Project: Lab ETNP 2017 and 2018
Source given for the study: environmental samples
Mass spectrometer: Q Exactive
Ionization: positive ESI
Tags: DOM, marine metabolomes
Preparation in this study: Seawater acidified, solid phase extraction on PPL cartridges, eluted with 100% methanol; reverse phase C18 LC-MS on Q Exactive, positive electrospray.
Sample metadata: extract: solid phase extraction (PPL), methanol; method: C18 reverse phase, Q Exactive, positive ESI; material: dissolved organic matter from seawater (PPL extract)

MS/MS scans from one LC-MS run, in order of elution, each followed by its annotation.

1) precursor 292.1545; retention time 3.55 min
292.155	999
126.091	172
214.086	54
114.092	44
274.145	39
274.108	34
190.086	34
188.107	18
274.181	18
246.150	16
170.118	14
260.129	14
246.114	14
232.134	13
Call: The ion is C16H22NO4+.
Peaks:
114.092 C6H12NO+
126.091 C7H12NO+
170.118 C9H16NO2+
188.107 C12H14NO+
190.086 C11H12NO2+
214.086 C13H12NO2+
232.134 C14H18NO2+
246.150 C15H20NO2+
292.155 precursor

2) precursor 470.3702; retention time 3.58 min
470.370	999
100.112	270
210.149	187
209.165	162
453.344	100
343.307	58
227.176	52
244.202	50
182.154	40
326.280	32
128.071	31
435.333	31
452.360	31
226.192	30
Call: Likely formula C24H47N5O4 ([M+H]+, ion C24H48N5O4+).
Peaks:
100.112 C6H14N+
128.071 C6H10NO2+
182.154 C11H20NO+
209.165 C12H21N2O+
210.149 C12H20NO2+
226.192 C12H24N3O+
227.176 C12H23N2O2+
244.202 C12H26N3O2+
326.280 C18H36N3O2+
343.307 C18H39N4O2+
435.333 C24H43N4O3+
452.360 C24H46N5O3+
453.344 C24H45N4O4+
470.370 precursor

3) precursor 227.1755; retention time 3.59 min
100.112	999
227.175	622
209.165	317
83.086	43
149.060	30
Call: The ion is C12H23N2O2+.
Peaks:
83.086 C6H11+
100.112 C6H14N+
209.165 C12H21N2O+
227.175 precursor

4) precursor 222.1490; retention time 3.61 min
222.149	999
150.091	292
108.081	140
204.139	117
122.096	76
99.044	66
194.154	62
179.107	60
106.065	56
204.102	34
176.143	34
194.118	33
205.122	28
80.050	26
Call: The ion is C13H20NO2+.
Peaks:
80.050 C5H6N+
99.044 C5H7O2+
106.065 C7H8N+
108.081 C7H10N+
122.096 C8H12N+
150.091 C9H12NO+
176.143 C12H18N+
179.107 C11H15O2+
194.118 C11H16NO2+
194.154 C12H20NO+
204.139 C13H18NO+
205.122 C13H17O2+
222.149 precursor

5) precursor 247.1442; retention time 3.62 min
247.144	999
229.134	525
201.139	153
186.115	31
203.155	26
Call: The ion is C14H19N2O2+.
Peaks:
201.139 C13H17N2+
203.155 C13H19N2+
229.134 C14H17N2O+
247.144 precursor

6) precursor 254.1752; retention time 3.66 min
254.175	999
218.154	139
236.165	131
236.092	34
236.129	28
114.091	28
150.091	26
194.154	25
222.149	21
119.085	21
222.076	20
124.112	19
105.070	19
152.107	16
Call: The ion is C14H24NO3+.
Peaks:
105.070 C8H9+
114.091 C6H12NO+
119.085 C9H11+
124.112 C8H14N+
150.091 C9H12NO+
152.107 C9H14NO+
194.154 C12H20NO+
218.154 C14H20NO+
222.149 C13H20NO2+
236.165 C14H22NO2+
254.175 precursor

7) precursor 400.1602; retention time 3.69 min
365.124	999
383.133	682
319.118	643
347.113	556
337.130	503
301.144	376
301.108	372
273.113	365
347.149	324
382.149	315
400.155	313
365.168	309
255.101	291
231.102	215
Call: The ion is C18H26NO9+.
Peaks:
231.102 C14H15O3+
255.101 C16H15O3+
273.113 C16H17O4+
301.108 C17H17O5+
319.118 C17H19O6+
347.113 C18H19O7+
365.124 C18H21O8+
382.149 C18H24NO8+
383.133 C18H23O9+

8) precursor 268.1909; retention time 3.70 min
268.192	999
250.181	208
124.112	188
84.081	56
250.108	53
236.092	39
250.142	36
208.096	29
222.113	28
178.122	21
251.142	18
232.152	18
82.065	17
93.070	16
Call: The ion is C15H26NO3+.
Peaks:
82.065 C5H8N+
84.081 C5H10N+
93.070 C7H9+
124.112 C8H14N+
178.122 C11H16NO+
250.181 C15H24NO2+
268.192 precursor
